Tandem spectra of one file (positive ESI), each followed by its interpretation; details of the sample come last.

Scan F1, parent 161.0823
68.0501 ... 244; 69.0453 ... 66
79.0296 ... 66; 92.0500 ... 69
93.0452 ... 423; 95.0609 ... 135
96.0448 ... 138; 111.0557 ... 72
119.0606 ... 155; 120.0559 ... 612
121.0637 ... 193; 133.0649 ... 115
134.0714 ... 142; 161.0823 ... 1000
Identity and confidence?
Composition C8H9N4+; not identified further. Confidence 1.00. Eluted at 0.1 min.
Peak assignments: m/z 68.0501 C4H6N+ loss of C4H3N3; m/z 69.0453 C3H5N2+ loss of C5H4N2; m/z 79.0296 C4H3N2+ loss of C4H6N2; m/z 92.0500 C6H6N+ loss of C2H3N3; m/z 93.0452 C5H5N2+ loss of C3H4N2; m/z 95.0609 C5H7N2+ loss of C3H2N2; m/z 119.0606 C7H7N2+ loss of CH2N2; m/z 120.0559 C6H6N3+ loss of C2H3N; m/z 121.0637 C6H7N3+•; m/z 134.0714 C7H8N3+ loss of HCN; m/z 161.0823 C8H9N4+ (precursor)

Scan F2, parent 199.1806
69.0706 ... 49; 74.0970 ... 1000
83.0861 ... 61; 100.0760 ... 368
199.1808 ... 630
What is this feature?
Likely formula C11H22N2O ([M+H]+, ion C11H23N2O+). Confidence 0.96. Eluted at 0.1 min.
Possible structures for C11H22N2O [M+H]+ (probability): 3-cyclohexyl-1,1-diethylurea, CCN(CC)C(=O)NC1CCCCC1: 20%; not listed: 80%
Peak assignments: m/z 69.0706 C5H9+; m/z 74.0970 C4H12N+; m/z 83.0861 C6H11+; m/z 100.0760 C5H10NO+ loss of C6H13N; m/z 199.1808 C11H23N2O+ (precursor)

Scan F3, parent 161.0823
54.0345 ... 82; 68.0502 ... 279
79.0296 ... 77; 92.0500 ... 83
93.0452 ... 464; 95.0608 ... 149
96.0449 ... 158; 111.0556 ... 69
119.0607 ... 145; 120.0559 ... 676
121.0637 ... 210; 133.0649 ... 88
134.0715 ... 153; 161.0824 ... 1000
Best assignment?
Composition C8H9N4+; not identified further. Confidence 1.00. Eluted at 0.1 min.
Peak assignments: m/z 54.0345 C3H4N+; m/z 68.0502 C4H6N+ loss of C4H3N3; m/z 79.0296 C4H3N2+ loss of C4H6N2; m/z 92.0500 C6H6N+ loss of C2H3N3; m/z 93.0452 C5H5N2+ loss of C3H4N2; m/z 95.0608 C5H7N2+ loss of C3H2N2; m/z 119.0607 C7H7N2+ loss of CH2N2; m/z 120.0559 C6H6N3+ loss of C2H3N; m/z 121.0637 C6H7N3+•; m/z 134.0715 C7H8N3+ loss of HCN; m/z 161.0824 C8H9N4+ (precursor)

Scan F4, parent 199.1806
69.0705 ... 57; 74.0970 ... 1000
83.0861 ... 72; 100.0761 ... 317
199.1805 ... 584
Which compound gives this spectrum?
Likely formula C11H22N2O ([M+H]+, ion C11H23N2O+). Class: Organic carbonic acids and derivatives. Confidence 0.96. Eluted at 0.2 min.
Possible structures for C11H22N2O [M+H]+ (probability): 3-cyclohexyl-1,1-diethylurea, CCN(CC)C(=O)NC1CCCCC1: 20%; not listed: 80%
Peak assignments: m/z 69.0705 C5H9+; m/z 74.0970 C4H12N+; m/z 83.0861 C6H11+; m/z 100.0761 C5H10NO+ loss of C6H13N; m/z 199.1805 C11H23N2O+ (precursor)

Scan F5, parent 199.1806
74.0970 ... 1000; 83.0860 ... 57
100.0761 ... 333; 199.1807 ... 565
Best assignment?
Likely formula C11H22N2O ([M+H]+, ion C11H23N2O+). Class: Organic carbonic acids and derivatives. Confidence 0.95. Eluted at 0.3 min.
Possible structures for C11H22N2O [M+H]+ (probability): 3-cyclohexyl-1,1-diethylurea, CCN(CC)C(=O)NC1CCCCC1: 20%; not listed: 80%
Peak assignments: m/z 74.0970 C4H12N+; m/z 83.0860 C6H11+; m/z 100.0761 C5H10NO+ loss of C6H13N; m/z 199.1807 C11H23N2O+ (precursor)

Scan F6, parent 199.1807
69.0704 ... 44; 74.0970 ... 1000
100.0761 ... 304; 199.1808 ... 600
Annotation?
Likely formula C11H22N2O ([M+H]+, ion C11H23N2O+). Class: Organic carbonic acids and derivatives. Confidence 0.95. Eluted at 0.4 min.
Possible structures for C11H22N2O [M+H]+ (probability): 3-cyclohexyl-1,1-diethylurea, CCN(CC)C(=O)NC1CCCCC1: 20%; not listed: 80%
Peak assignments: m/z 69.0704 C5H9+; m/z 74.0970 C4H12N+; m/z 100.0761 C5H10NO+ loss of C6H13N; m/z 199.1808 C11H23N2O+ (precursor)

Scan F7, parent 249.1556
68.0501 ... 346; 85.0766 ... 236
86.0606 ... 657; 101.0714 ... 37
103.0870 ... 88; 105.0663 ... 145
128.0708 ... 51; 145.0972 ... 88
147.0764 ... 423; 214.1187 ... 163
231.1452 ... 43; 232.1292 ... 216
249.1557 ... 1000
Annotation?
C9H20N4O4, seen as [M+H]+. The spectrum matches Negamycin, CN(CC(=O)O)NC(=O)CC(N)CC(O)CN (MSI level 2). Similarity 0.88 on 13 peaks. Eluted at 0.5 min.
Peak assignments: m/z 68.0501 C4H6N+; m/z 85.0766 C4H9N2+; m/z 86.0606 C4H8NO+; m/z 101.0714 C4H9N2O+; m/z 103.0870 C4H11N2O+ (piece *C(N)CC(O)CN); m/z 105.0663 C3H9N2O2+; m/z 128.0708 C6H10NO2+; m/z 145.0972 C6H13N2O2+ (piece *C(=O)CC(N)CC(O)CN); m/z 147.0764 C5H11N2O3+ (piece *CC(=O)NN(C)CC(=O)O); m/z 214.1187 C9H16N3O3+ loss of H2O + NH3; m/z 232.1292 C9H18N3O4+ loss of NH3; m/z 249.1557 C9H21N4O4+ (precursor)

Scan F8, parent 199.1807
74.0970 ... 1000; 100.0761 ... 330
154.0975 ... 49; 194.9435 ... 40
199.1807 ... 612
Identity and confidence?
Likely formula C11H22N2O ([M+H]+, ion C11H23N2O+). Confidence 0.94. Eluted at 0.6 min.
Possible structures for C11H22N2O [M+H]+ (probability): 3-cyclohexyl-1,1-diethylurea, CCN(CC)C(=O)NC1CCCCC1: 20%; not listed: 80%
Peak assignments: m/z 74.0970 C4H12N+; m/z 100.0761 C5H10NO+ loss of C6H13N; m/z 199.1807 C11H23N2O+ (precursor)

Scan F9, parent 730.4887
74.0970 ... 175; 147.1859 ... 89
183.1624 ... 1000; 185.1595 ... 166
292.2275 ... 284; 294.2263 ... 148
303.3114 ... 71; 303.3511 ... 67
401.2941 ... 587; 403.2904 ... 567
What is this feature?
Unknown. Eluted at 0.7 min.

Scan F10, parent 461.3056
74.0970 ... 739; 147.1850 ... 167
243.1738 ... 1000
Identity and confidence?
No annotation. Eluted at 0.7 min.

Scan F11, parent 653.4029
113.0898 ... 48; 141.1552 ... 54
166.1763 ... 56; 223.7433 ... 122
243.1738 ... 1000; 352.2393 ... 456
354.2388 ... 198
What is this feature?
No annotation. Eluted at 0.7 min.

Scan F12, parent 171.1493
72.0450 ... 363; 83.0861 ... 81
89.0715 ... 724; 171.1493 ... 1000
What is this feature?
Likely formula C9H18N2O ([M+H]+, ion C9H19N2O+). Confidence 0.90. Eluted at 0.7 min.
Possible structures for C9H18N2O [M+H]+ (probability): 3-Cyclohexyl-1,1-dimethylurea, CN(C)C(=O)NC1CCCCC1: 14%; not listed: 86%
Peak assignments: m/z 72.0450 C3H6NO+ loss of C6H13N; m/z 83.0861 C6H11+ loss of C3H8N2O; m/z 89.0715 C3H9N2O+ loss of C6H10; m/z 171.1493 C9H19N2O+ (precursor)

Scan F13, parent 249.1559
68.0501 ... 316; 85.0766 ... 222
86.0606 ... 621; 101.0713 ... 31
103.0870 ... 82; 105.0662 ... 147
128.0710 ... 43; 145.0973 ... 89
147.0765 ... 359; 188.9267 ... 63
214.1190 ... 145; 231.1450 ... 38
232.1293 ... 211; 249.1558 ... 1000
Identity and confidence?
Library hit: Negamycin; C9H20N4O4; [M+H]+; C(C(=O)NN(C)CC(=O)O)C(N)CC(O)CN. Belongs to Organic acids and derivatives / Carboxylic acids and derivatives. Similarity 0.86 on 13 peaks. Eluted at 0.7 min.
Peak assignments: m/z 68.0501 C4H6N+; m/z 85.0766 C4H9N2+; m/z 86.0606 C4H8NO+; m/z 101.0713 C4H9N2O+; m/z 103.0870 C4H11N2O+ (piece *C(N)CC(O)CN); m/z 105.0662 C3H9N2O2+; m/z 128.0710 C6H10NO2+; m/z 145.0973 C6H13N2O2+ (piece *C(=O)CC(N)CC(O)CN); m/z 147.0765 C5H11N2O3+ (piece *CC(=O)NN(C)CC(=O)O); m/z 214.1190 C9H16N3O3+ loss of H2O + NH3; m/z 232.1293 C9H18N3O4+ loss of NH3; m/z 249.1558 C9H21N4O4+ (precursor)

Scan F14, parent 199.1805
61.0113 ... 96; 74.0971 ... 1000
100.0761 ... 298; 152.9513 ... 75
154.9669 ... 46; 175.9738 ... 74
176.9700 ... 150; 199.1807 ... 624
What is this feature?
Likely formula C11H22N2O ([M+H]+, ion C11H23N2O+). Class: Organic carbonic acids and derivatives. Confidence 0.92. Eluted at 0.7 min.
Possible structures for C11H22N2O [M+H]+ (probability): 3-cyclohexyl-1,1-diethylurea, CCN(CC)C(=O)NC1CCCCC1: 20%; not listed: 80%
Peak assignments: m/z 74.0971 C4H12N+; m/z 100.0761 C5H10NO+ loss of C6H13N; m/z 199.1807 C11H23N2O+ (precursor)

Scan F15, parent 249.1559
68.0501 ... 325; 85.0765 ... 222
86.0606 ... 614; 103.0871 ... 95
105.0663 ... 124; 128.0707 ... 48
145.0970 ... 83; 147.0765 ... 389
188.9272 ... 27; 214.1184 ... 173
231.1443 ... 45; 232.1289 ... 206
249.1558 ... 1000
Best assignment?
Negamycin, CN(CC(=O)O)NC(=O)CC(N)CC(O)CN; C9H20N4O4, [M+H]+. No standard was run. Class: Carboxylic acids and derivatives. Confidence 0.92. Eluted at 0.8 min.
Possible structures for C9H20N4O4 [M+H]+ (probability): Negamycin, CN(CC(=O)O)NC(=O)CC(N)CC(O)CN: 92%; not listed: 8%
Peak assignments: m/z 68.0501 C4H6N+; m/z 85.0765 C4H9N2+; m/z 86.0606 C4H8NO+; m/z 103.0871 C4H11N2O+ (piece *C(N)CC(O)CN); m/z 105.0663 C3H9N2O2+; m/z 128.0707 C6H10NO2+; m/z 145.0970 C6H13N2O2+ (piece *C(=O)CC(N)CC(O)CN); m/z 147.0765 C5H11N2O3+ (piece *CC(=O)NN(C)CC(=O)O); m/z 214.1184 C9H16N3O3+ loss of H2O + NH3; m/z 232.1289 C9H18N3O4+ loss of NH3; m/z 249.1558 C9H21N4O4+ (precursor)

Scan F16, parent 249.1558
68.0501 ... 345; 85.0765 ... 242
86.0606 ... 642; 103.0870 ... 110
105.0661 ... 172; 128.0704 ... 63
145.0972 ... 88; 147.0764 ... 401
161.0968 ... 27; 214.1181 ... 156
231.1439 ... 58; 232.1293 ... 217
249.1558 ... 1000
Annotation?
Negamycin, CN(CC(=O)O)NC(=O)CC(N)CC(O)CN; C9H20N4O4, [M+H]+. No standard was run. Class: Carboxylic acids and derivatives. Confidence 0.93. Eluted at 0.9 min.
Possible structures for C9H20N4O4 [M+H]+ (probability): Negamycin, CN(CC(=O)O)NC(=O)CC(N)CC(O)CN: 93%; not listed: 7%
Peak assignments: m/z 68.0501 C4H6N+; m/z 85.0765 C4H9N2+; m/z 86.0606 C4H8NO+; m/z 103.0870 C4H11N2O+ (piece *C(N)CC(O)CN); m/z 105.0661 C3H9N2O2+; m/z 128.0704 C6H10NO2+; m/z 145.0972 C6H13N2O2+ (piece *C(=O)CC(N)CC(O)CN); m/z 147.0764 C5H11N2O3+ (piece *CC(=O)NN(C)CC(=O)O); m/z 214.1181 C9H16N3O3+ loss of H2O + NH3; m/z 232.1293 C9H18N3O4+ loss of NH3; m/z 249.1558 C9H21N4O4+ (precursor)

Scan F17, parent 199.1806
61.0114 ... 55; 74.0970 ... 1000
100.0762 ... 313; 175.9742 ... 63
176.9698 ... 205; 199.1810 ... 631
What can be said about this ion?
Likely formula C11H22N2O ([M+H]+, ion C11H23N2O+). Class: Organic carbonic acids and derivatives. Confidence 0.93. Eluted at 0.9 min.
Possible structures for C11H22N2O [M+H]+ (probability): 3-cyclohexyl-1,1-diethylurea, CCN(CC)C(=O)NC1CCCCC1: 20%; not listed: 80%
Peak assignments: m/z 74.0970 C4H12N+; m/z 100.0762 C5H10NO+ loss of C6H13N; m/z 199.1810 C11H23N2O+ (precursor)

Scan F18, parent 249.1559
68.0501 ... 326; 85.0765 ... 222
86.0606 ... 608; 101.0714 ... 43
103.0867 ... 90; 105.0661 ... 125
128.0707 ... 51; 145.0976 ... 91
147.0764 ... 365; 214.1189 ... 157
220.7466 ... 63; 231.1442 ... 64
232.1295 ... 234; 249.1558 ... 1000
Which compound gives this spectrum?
Negamycin, CN(CC(=O)O)NC(=O)CC(N)CC(O)CN; C9H20N4O4, [M+H]+. No standard was run. Class: Carboxylic acids and derivatives. Confidence 0.93. Eluted at 1.0 min.
Possible structures for C9H20N4O4 [M+H]+ (probability): Negamycin, CN(CC(=O)O)NC(=O)CC(N)CC(O)CN: 93%; not listed: 7%
Peak assignments: m/z 68.0501 C4H6N+; m/z 85.0765 C4H9N2+; m/z 86.0606 C4H8NO+; m/z 101.0714 C4H9N2O+; m/z 103.0867 C4H11N2O+ (piece *C(N)CC(O)CN); m/z 105.0661 C3H9N2O2+; m/z 128.0707 C6H10NO2+; m/z 145.0976 C6H13N2O2+ (piece *C(=O)CC(N)CC(O)CN); m/z 147.0764 C5H11N2O3+ (piece *CC(=O)NN(C)CC(=O)O); m/z 214.1189 C9H16N3O3+ loss of H2O + NH3; m/z 232.1295 C9H18N3O4+ loss of NH3; m/z 249.1558 C9H21N4O4+ (precursor)

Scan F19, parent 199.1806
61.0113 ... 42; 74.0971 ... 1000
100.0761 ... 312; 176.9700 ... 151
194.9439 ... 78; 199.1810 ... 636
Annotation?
Likely formula C11H22N2O ([M+H]+, ion C11H23N2O+). Confidence 0.92. Eluted at 1.0 min.
Possible structures for C11H22N2O [M+H]+ (probability): 3-cyclohexyl-1,1-diethylurea, CCN(CC)C(=O)NC1CCCCC1: 20%; not listed: 80%
Peak assignments: m/z 74.0971 C4H12N+; m/z 100.0761 C5H10NO+ loss of C6H13N; m/z 199.1810 C11H23N2O+ (precursor)

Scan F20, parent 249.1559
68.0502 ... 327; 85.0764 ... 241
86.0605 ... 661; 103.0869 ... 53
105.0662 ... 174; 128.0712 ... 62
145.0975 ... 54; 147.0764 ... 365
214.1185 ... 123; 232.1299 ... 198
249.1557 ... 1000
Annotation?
[M+H]+ of Negamycin (C9H20N4O4); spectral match. C(C(N)CC(=O)NN(C)CC(=O)O)C(O)CN. (Organic acids and derivatives > Carboxylic acids and derivatives). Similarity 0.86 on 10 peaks. Eluted at 1.1 min.
Peak assignments: m/z 68.0502 C4H6N+; m/z 85.0764 C4H9N2+; m/z 86.0605 C4H8NO+; m/z 103.0869 C4H11N2O+ (piece *C(N)CC(O)CN); m/z 105.0662 C3H9N2O2+; m/z 128.0712 C6H10NO2+; m/z 145.0975 C6H13N2O2+ (piece *C(=O)CC(N)CC(O)CN); m/z 147.0764 C5H11N2O3+ (piece *CC(=O)NN(C)CC(=O)O); m/z 214.1185 C9H16N3O3+ loss of H2O + NH3; m/z 232.1299 C9H18N3O4+ loss of NH3; m/z 249.1557 C9H21N4O4+ (precursor)

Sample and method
Acquired on: Q Exactive HF
Study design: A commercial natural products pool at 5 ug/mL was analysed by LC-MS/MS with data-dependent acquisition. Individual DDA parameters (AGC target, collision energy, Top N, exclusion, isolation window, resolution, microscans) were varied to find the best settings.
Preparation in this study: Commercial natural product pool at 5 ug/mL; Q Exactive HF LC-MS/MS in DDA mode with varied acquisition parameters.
Sample: method: DDA, NCE 20; dose: 5 ug/mL; material: commercial natural products pool
Data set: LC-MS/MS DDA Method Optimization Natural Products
